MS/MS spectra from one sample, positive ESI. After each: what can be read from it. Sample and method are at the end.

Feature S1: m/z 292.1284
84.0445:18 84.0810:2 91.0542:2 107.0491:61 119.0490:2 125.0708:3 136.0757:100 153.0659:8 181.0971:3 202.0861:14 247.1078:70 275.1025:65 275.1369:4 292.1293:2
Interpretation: Ion formula C14H18N3O4+; adduct and structure open. Likely class: Carboxylic acids and derivatives. RT 0.5 min.
Peak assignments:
84.0445 = C4H6NO+
107.0491 = C7H7O+
136.0757 = C8H10NO+
153.0659 = C7H9N2O2+
202.0861 = C12H12NO2+
247.1078 = C13H15N2O3+
275.1025 = C14H15N2O4+
292.1293 = precursor
Ranked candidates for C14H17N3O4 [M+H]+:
0.12 NC(=O)CCC1NC(=O)C(Cc2ccc(O)cc2)NC1=O (in silico)
0.88 other

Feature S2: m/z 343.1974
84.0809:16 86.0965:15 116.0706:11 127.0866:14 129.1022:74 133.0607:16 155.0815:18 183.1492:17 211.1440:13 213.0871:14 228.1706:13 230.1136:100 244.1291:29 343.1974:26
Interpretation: Likely formula C15H26N4O5 ([M+H]+, ion C15H27N4O5+). RT 0.5 min.
Peak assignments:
84.0809 = C5H10N+
86.0965 = C5H12N+
116.0706 = C5H10NO2+
127.0866 = C6H11N2O+
129.1022 = C6H13N2O+
133.0607 = C4H9N2O3+
155.0815 = C7H11N2O2+
183.1492 = C10H19N2O+
211.1440 = C11H19N2O2+
213.0871 = C9H13N2O4+
228.1706 = C11H22N3O2+
230.1136 = C9H16N3O4+
244.1291 = C10H18N3O4+
343.1974 = precursor

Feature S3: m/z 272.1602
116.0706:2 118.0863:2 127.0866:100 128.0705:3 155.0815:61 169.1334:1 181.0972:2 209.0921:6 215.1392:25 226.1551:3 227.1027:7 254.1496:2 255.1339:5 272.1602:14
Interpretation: Ion formula C12H22N3O4+; adduct and structure open. Likely class: Polypeptides. RT 0.6 min.
Peak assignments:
127.0866 = C6H11N2O+
155.0815 = C7H11N2O2+
209.0921 = C10H13N2O3+
215.1392 = C10H19N2O3+
227.1027 = C10H15N2O4+
255.1339 = C12H19N2O4+
272.1602 = precursor

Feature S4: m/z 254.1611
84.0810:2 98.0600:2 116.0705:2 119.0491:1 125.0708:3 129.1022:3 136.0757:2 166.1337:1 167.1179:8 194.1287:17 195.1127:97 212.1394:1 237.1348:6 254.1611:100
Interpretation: Ion formula C11H20N5O2+; adduct and structure open. Likely class: Carboxylic acids and derivatives. RT 0.6 min.
Peak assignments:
167.1179 = C9H15N2O+
194.1287 = C10H16N3O+
195.1127 = C10H15N2O2+
237.1348 = C11H17N4O2+
254.1611 = precursor

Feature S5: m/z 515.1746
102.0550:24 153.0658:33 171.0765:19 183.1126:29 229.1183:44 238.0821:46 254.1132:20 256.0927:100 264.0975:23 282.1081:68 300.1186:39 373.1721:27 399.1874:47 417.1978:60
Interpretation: Likely formula C17H31N4O12P ([M+H]+, ion C17H32N4O12P+). RT 0.6 min.
Peak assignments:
102.0550 = C4H8NO2+
153.0658 = C7H9N2O2+
171.0765 = C7H11N2O3+
183.1126 = C9H15N2O2+
229.1183 = C10H17N2O4+
238.0821 = C10H12N3O4+
254.1132 = C11H16N3O4+
256.0927 = C10H14N3O5+
264.0975 = C12H14N3O4+
282.1081 = C12H16N3O5+
300.1186 = C12H18N3O6+
417.1978 = C17H29N4O8+

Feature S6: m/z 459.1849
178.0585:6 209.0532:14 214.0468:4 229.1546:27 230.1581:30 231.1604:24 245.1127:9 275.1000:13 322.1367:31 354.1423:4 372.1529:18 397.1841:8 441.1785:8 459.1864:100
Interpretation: Likely formula C20H28N4O7 ([M+Na]+, ion C20H28N4NaO7+). Likely class: Polypeptides. RT 0.7 min.
Peak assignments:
178.0585 = C6H9N3NaO2+
209.0532 = C7H10N2NaO4+
229.1546 = C11H21N2O3+
231.1604 = C13H19N4+
245.1127 = C10H17N2O5+
322.1367 = C13H21N3NaO5+
354.1423 = C17H21N3NaO4+
372.1529 = C17H23N3NaO5+
397.1841 = C19H26N4NaO4+
459.1864 = precursor

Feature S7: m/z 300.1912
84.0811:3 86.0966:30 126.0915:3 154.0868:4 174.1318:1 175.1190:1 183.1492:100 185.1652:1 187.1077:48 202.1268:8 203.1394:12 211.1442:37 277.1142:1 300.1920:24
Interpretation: Likely formula C14H25N3O4 ([M+H]+, ion C14H26N3O4+). RT 0.7 min.
Peak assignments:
86.0966 = C5H12N+
183.1492 = C10H19N2O+
187.1077 = C8H15N2O3+
203.1394 = C9H19N2O3+
211.1442 = C11H19N2O2+
300.1920 = precursor

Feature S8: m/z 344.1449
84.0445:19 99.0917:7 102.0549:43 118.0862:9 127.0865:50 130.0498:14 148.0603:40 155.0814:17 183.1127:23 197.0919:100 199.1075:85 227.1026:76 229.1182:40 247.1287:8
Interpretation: Likely formula C14H21N3O7 ([M+H]+, ion C14H22N3O7+). RT 0.8 min.
Peak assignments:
84.0445 = C4H6NO+
99.0917 = C5H11N2+
102.0549 = C4H8NO2+
118.0862 = C5H12NO2+
127.0865 = C6H11N2O+
130.0498 = C5H8NO3+
148.0603 = C5H10NO4+
155.0814 = C7H11N2O2+
183.1127 = C9H15N2O2+
197.0919 = C9H13N2O3+
199.1075 = C9H15N2O3+
227.1026 = C10H15N2O4+
229.1182 = C10H17N2O4+
247.1287 = C10H19N2O5+

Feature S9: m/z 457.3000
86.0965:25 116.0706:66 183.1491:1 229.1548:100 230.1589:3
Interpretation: Ion formula C22H41N4O6+; adduct and structure open. Likely class: Carboxylic acids and derivatives. RT 0.8 min.
Peak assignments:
86.0965 = C5H12N+
116.0706 = C5H10NO2+
229.1548 = C11H21N2O3+

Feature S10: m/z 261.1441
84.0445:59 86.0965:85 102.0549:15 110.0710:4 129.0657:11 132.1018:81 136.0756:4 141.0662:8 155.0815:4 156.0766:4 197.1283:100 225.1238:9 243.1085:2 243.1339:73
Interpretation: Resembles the [M+H]+ spectrum of PyroglutamylIsoleucine (CCC(C)C(NC(=O)C1CCC(=O)N1)C(=O)O, m/z 243.1339); the precursor differs by +H2O. Ion formula C11H21N2O5+. The scaffold is a hypothesis. RT 0.8 min.
Peak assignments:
86.0965 = C5H12N+
129.0657 = C5H9N2O2+
132.1018 = C6H14NO2+
141.0662 = C6H9N2O2+
197.1283 = C10H17N2O2+
225.1238 = C11H17N2O3+
243.1339 = C11H19N2O4+

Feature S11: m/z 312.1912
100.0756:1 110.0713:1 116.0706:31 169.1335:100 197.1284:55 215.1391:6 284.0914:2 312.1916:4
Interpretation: Likely formula C15H25N3O4 ([M+H]+, ion C15H26N3O4+). Likely class: Carboxylic acids and derivatives. RT 0.9 min.
Peak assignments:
116.0706 = C5H10NO2+
169.1335 = C9H17N2O+
197.1284 = C10H17N2O2+
215.1391 = C10H19N2O3+
312.1916 = precursor
Ranked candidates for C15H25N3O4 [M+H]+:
0.48 Pro-Val-Pro, CC(C)C(NC(=O)C1CCCN1)C(=O)N1CCCC1C(=O)O
0.11 Val-pro-pro, CC(C)C(N)C(=O)N1CCCC1C(=O)N1CCCC1C(=O)O
0.41 other

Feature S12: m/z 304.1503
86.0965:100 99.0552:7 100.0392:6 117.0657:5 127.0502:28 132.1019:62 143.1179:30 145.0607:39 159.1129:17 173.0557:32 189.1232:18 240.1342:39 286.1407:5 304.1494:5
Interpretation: Likely formula C12H21N3O6 ([M+H]+, ion C12H22N3O6+). Likely class: Polypeptides. RT 0.9 min.
Peak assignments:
86.0965 = C5H12N+
99.0552 = C4H7N2O+
100.0392 = C4H6NO2+
117.0657 = C4H9N2O2+
127.0502 = C5H7N2O2+
132.1019 = C6H14NO2+
143.1179 = C7H15N2O+
145.0607 = C5H9N2O3+
159.1129 = C7H15N2O2+
173.0557 = C6H9N2O4+
189.1232 = C8H17N2O3+
240.1342 = C11H18N3O3+
286.1407 = C12H20N3O5+
304.1494 = precursor
Ranked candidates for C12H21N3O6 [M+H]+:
0.17 Asp-Gly-Leu, CC(C)CC(NC(=O)CNC(=O)C(N)CC(=O)O)C(=O)O
0.09 Asp-Gly-Ile, CCC(C)C(NC(=O)CNC(=O)C(N)CC(=O)O)C(=O)O
0.74 other

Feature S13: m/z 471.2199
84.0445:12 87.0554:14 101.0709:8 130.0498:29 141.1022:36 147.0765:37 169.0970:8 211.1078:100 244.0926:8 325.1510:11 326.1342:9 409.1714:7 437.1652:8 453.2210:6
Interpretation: Likely formula C19H30N6O8 ([M+H]+, ion C19H31N6O8+). Likely class: Carboxylic acids and derivatives. RT 1.1 min.
Peak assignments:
84.0445 = C4H6NO+
87.0554 = C3H7N2O+
101.0709 = C4H9N2O+
130.0498 = C5H8NO3+
141.1022 = C7H13N2O+
147.0765 = C5H11N2O3+
169.0970 = C8H13N2O2+
211.1078 = C10H15N2O3+
244.0926 = C9H14N3O5+
325.1510 = C14H21N4O5+
326.1342 = C14H20N3O6+
409.1714 = C18H25N4O7+

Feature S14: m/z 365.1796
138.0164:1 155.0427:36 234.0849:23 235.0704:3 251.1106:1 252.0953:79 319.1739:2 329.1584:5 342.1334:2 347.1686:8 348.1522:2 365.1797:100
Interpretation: Likely formula C15H26N4O5 ([M+Na]+, ion C15H26N4NaO5+). RT 1.1 min.
Peak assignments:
155.0427 = C4H8N2NaO3+
234.0849 = C9H13N3NaO3+
252.0953 = C9H15N3NaO4+
347.1686 = C15H24N4NaO4+
365.1797 = precursor

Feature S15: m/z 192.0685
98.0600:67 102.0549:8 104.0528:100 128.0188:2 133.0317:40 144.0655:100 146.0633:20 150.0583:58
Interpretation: Neutral formula C7H13NO3S ([M+H]+); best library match N-acetyl-dl-methionine, SMILES CSCCC(NC(C)=O)C(=O)O. The isomer CCCC(=O)NC(CS)C(=O)O fits about as well. Class: Organic acids and derivatives > Carboxylic acids and derivatives. RT 1.2 min.
Peak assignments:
98.0600 = C5H8NO+
102.0549 = C4H8NO2+
104.0528 = C4H10NS+
133.0317 = C5H9O2S+
144.0655 = C6H10NO3+
146.0633 = C6H12NOS+
150.0583 = C5H12NO2S+

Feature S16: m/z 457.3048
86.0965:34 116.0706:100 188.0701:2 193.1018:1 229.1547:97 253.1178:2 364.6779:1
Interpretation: Ion formula C22H41N4O6+; adduct and structure open. Likely class: Carboxylic acids and derivatives. RT 1.2 min.
Peak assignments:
86.0965 = C5H12N+
116.0706 = C5H10NO2+
229.1547 = C11H21N2O3+

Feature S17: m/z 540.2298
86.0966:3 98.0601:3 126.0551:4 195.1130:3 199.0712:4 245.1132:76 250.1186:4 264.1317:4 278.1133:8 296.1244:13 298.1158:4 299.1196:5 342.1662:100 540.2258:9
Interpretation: Likely formula C23H33N5O10 ([M+H]+, ion C23H34N5O10+). RT 1.3 min.
Peak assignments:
126.0551 = C6H8NO2+
199.0712 = C8H11N2O4+
245.1132 = C10H17N2O5+
250.1186 = C12H16N3O3+
278.1133 = C13H16N3O4+
296.1244 = C13H18N3O5+
299.1196 = C8H19N4O8+
342.1662 = C15H24N3O6+
540.2258 = precursor
Ranked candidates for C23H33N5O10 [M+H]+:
0.12 O=C(O)CCC(NC(=O)C1CCCN1C(=O)C1CCCN1C(=O)C(CO)NC(=O)C1CCC(=O)N1)C(=O)O (in silico)
0.88 other

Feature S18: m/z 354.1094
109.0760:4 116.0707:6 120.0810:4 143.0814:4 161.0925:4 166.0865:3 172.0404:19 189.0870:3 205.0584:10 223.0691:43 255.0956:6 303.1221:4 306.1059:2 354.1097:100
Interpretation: Likely formula C13H21N3O5S ([M+Na]+, ion C13H21N3NaO5S+). RT 1.3 min.
Peak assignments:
109.0760 = C6H9N2+
116.0707 = C5H10NO2+
120.0810 = C8H10N+
143.0814 = C6H11N2O2+
161.0925 = C6H13N2O3+
166.0865 = C9H12NO2+
172.0404 = C5H11NNaO2S+
189.0870 = C7H13N2O4+
205.0584 = C8H10N2NaO3+
223.0691 = C8H12N2NaO4+
255.0956 = C9H16N2NaO5+
306.1059 = C12H17N3NaO5+
354.1097 = precursor
Ranked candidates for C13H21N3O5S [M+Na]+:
0.19 CSCCC(NC(=O)C(C)NC(=O)C1CCC(=O)N1)C(=O)O (in silico)
0.81 other

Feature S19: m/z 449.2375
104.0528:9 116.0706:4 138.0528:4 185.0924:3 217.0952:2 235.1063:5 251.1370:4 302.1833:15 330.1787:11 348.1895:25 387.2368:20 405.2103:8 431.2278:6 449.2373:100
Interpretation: Likely formula C20H34N4O6 ([M+Na]+, ion C20H34N4NaO6+). Likely class: Polypeptides. RT 1.4 min.
Peak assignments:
116.0706 = C5H10NO2+
138.0528 = C5H9NNaO2+
185.0924 = C8H13N2O3+
217.0952 = C10H14N2NaO2+
235.1063 = C10H16N2NaO3+
251.1370 = C11H20N2NaO3+
302.1833 = C15H25N3NaO2+
330.1787 = C16H25N3NaO3+
348.1895 = C16H27N3NaO4+
387.2368 = C19H32N4NaO3+
405.2103 = C18H30N4NaO5+
431.2278 = C20H32N4NaO5+
449.2373 = precursor

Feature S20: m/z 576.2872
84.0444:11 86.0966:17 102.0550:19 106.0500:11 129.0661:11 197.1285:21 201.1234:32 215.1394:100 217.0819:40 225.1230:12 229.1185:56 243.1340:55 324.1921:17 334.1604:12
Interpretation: Likely formula C24H41N5O11 ([M+H]+, ion C24H42N5O11+). Likely class: Polypeptides. RT 1.4 min.
Peak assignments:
84.0444 = C4H6NO+
86.0966 = C5H12N+
102.0550 = C4H8NO2+
106.0500 = C3H8NO3+
129.0661 = C5H9N2O2+
197.1285 = C10H17N2O2+
201.1234 = C9H17N2O3+
215.1394 = C10H19N2O3+
217.0819 = C8H13N2O5+
225.1230 = C11H17N2O3+
229.1185 = C10H17N2O4+
243.1340 = C11H19N2O4+
324.1921 = C16H26N3O4+
334.1604 = C13H24N3O7+

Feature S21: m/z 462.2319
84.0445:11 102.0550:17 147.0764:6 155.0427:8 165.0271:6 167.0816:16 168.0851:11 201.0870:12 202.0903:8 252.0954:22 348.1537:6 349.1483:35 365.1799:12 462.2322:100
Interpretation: Likely formula C20H33N5O6 ([M+Na]+, ion C20H33N5NaO6+). RT 1.7 min.
Peak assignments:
84.0445 = C4H6NO+
102.0550 = C4H8NO2+
147.0764 = C5H11N2O3+
155.0427 = C4H8N2NaO3+
165.0271 = C5H6N2NaO3+
167.0816 = C8H11N2O2+
201.0870 = C8H13N2O4+
252.0954 = C9H15N3NaO4+
349.1483 = C14H22N4NaO5+
365.1799 = C15H26N4NaO5+
462.2322 = precursor

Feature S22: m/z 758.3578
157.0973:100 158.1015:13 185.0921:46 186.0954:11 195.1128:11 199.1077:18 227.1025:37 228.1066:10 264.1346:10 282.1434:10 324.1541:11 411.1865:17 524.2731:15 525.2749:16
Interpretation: Ion C39H46F2N9O5+; neutral C39H45F2N9O5, RDBE 21; structure open. RT 1.8 min.
Peak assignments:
157.0973 = C7H13N2O2+
185.0921 = C8H13N2O3+
195.1128 = C10H15N2O2+
199.1077 = C9H15N2O3+
227.1025 = C10H15N2O4+

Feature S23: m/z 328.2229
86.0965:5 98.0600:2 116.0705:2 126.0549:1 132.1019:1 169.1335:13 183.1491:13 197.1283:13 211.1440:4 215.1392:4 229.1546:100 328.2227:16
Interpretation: Likely formula C16H29N3O4 ([M+H]+, ion C16H30N3O4+). Likely class: Carboxylic acids and derivatives. RT 1.9 min.
Peak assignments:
86.0965 = C5H12N+
169.1335 = C9H17N2O+
183.1491 = C10H19N2O+
197.1283 = C10H17N2O2+
211.1440 = C11H19N2O2+
229.1546 = C11H21N2O3+
328.2227 = precursor
Ranked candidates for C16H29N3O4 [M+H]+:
0.50 Diprotin B, CC(C)CC(NC(=O)C1CCCN1C(=O)C(N)C(C)C)C(=O)O
0.31 CCC(C)C(NC(=O)C1CCCN1C(=O)C(N)C(C)C)C(=O)O
0.19 other

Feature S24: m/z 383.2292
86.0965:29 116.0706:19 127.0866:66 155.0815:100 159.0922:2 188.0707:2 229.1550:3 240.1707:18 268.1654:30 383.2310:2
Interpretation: Likely formula C18H30N4O5 ([M+H]+, ion C18H31N4O5+). Likely class: Polypeptides. RT 2.0 min.
Peak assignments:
86.0965 = C5H12N+
116.0706 = C5H10NO2+
127.0866 = C6H11N2O+
155.0815 = C7H11N2O2+
240.1707 = C12H22N3O2+
268.1654 = C13H22N3O3+
383.2310 = precursor
Ranked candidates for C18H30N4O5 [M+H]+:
0.18 CCC(C)C(NC(=O)C1CCCN1C(=O)CN)C(=O)N1CCCC1C(=O)O
0.08 CC(C)CC(NC(=O)C1CCCN1C(=O)CN)C(=O)N1CCCC1C(=O)O (in silico)
0.74 other

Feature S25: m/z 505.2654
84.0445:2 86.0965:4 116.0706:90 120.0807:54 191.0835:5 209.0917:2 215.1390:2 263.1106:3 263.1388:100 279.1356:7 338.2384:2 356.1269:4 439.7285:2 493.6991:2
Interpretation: Likely formula C25H36N4O7 ([M+H]+, ion C25H37N4O7+). RT 2.0 min.
Peak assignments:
86.0965 = C5H12N+
116.0706 = C5H10NO2+
120.0807 = C8H10N+
263.1388 = C14H19N2O3+

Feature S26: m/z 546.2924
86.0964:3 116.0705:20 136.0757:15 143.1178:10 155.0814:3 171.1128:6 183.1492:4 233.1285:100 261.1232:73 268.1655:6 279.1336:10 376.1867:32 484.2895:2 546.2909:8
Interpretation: Likely formula C27H39N5O7 ([M+H]+, ion C27H40N5O7+). Likely class: Polypeptides. RT 2.2 min.
Peak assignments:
116.0705 = C5H10NO2+
136.0757 = C8H10NO+
143.1178 = C7H15N2O+
171.1128 = C8H15N2O2+
183.1492 = C10H19N2O+
233.1285 = C13H17N2O2+
261.1232 = C14H17N2O3+
268.1655 = C13H22N3O3+
279.1336 = C14H19N2O4+
376.1867 = C19H26N3O5+
546.2909 = precursor
Ranked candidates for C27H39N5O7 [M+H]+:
0.09 CC(N)C(=O)NC(C(=O)N1CCCC1C(=O)NC(Cc1ccc(O)cc1)C(=O)N1CCCC1C(=O)O)C(C)C
0.03 CCC(C)C(NC(=O)CN)C(=O)N1CCCC1C(=O)NC(Cc1ccc(O)cc1)C(=O)N1CCCC1C(=O)O (in silico)
0.88 other

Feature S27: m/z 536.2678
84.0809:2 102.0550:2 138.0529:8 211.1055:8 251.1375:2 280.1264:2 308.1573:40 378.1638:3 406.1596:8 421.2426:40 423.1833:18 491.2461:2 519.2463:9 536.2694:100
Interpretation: Likely formula C23H39N5O8 ([M+Na]+, ion C23H39N5NaO8+). Likely class: Polypeptides. RT 2.3 min.
Peak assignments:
84.0809 = C5H10N+
102.0550 = C4H8NO2+
138.0529 = C5H9NNaO2+
211.1055 = C8H16N2NaO3+
406.1596 = C17H25N3NaO7+
423.1833 = C17H28N4NaO7+
491.2461 = C22H36N4NaO7+
536.2694 = precursor

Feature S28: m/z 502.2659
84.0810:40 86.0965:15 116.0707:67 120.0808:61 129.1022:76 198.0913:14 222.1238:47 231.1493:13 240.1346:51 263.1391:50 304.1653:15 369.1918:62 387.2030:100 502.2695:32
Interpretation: Likely formula C25H35N5O6 ([M+H]+, ion C25H36N5O6+). RT 2.3 min.
Peak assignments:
84.0810 = C5H10N+
86.0965 = C5H12N+
116.0707 = C5H10NO2+
120.0808 = C8H10N+
129.1022 = C6H13N2O+
198.0913 = C13H12NO+
222.1238 = C11H16N3O2+
231.1493 = C14H19N2O+
240.1346 = C11H18N3O3+
263.1391 = C14H19N2O3+
304.1653 = C16H22N3O3+
369.1918 = C20H25N4O3+
387.2030 = C20H27N4O4+
502.2695 = precursor
Ranked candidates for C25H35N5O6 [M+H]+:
0.20 NCCCCC(NC(=O)C1CCC(=O)N1)C(=O)NC(Cc1ccccc1)C(=O)N1CCCC1C(=O)O (in silico)
0.80 other

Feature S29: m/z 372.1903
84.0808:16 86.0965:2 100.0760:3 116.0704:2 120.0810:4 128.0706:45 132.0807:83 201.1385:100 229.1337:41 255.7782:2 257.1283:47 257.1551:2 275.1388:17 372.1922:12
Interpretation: Likely formula C20H25N3O4 ([M+H]+, ion C20H26N3O4+). Likely class: Carboxylic acids and derivatives. RT 2.4 min.
Peak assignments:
84.0808 = C5H10N+
128.0706 = C6H10NO2+
132.0807 = C9H10N+
201.1385 = C13H17N2+
229.1337 = C14H17N2O+
257.1283 = C15H17N2O2+
275.1388 = C15H19N2O3+
372.1922 = precursor

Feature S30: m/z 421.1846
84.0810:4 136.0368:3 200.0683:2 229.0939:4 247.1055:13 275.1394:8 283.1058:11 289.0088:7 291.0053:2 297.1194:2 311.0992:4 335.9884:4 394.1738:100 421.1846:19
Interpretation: Likely formula C21H26N4O4 ([M+Na]+, ion C21H26N4NaO4+). RT 2.9 min.
Peak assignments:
84.0810 = C5H10N+
247.1055 = C11H16N2NaO3+
283.1058 = C14H16N2NaO3+
311.0992 = C15H16N2NaO4+
394.1738 = C20H25N3NaO4+
421.1846 = precursor

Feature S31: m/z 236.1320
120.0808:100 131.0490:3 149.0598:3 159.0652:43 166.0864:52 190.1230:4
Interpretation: Unassigned. RT 3.1 min.

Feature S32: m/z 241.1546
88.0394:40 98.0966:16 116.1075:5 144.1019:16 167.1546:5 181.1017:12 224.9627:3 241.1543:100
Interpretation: Ion formula C12H21N2O3+; adduct and structure open. Likely class: Carboxylic acids and derivatives. RT 3.2 min.
Peak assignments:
88.0394 = C3H6NO2+
98.0966 = C6H12N+
116.1075 = C6H14NO+
144.1019 = C7H14NO2+
167.1546 = C10H19N2+
241.1543 = precursor

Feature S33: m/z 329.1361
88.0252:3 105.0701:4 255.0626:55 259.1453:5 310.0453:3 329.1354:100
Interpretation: Ion formula C17H22NaO5+; adduct and structure open. RT 3.2 min.
Peak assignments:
105.0701 = C8H9+
255.0626 = C13H12NaO4+
329.1354 = precursor
Ranked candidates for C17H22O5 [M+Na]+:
0.15 diethyl 2-[(3-propoxyphenyl)methylidene]propanedioate, CCCOc1cccc(C=C(C(=O)OCC)C(=O)OCC)c1
0.04 3,4,4-triethoxy-2-(4-methoxyphenyl)cyclobut-2-en-1-one, CCOC1=C(c2ccc(OC)cc2)C(=O)C1(OCC)OCC
0.81 other

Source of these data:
Organisms in the study include: Pseudomonas, Bacillus
Mass spectrometer: Q Exactive
Time: 96 hours
Medium: LB
Study: Pseud Bac timecourse
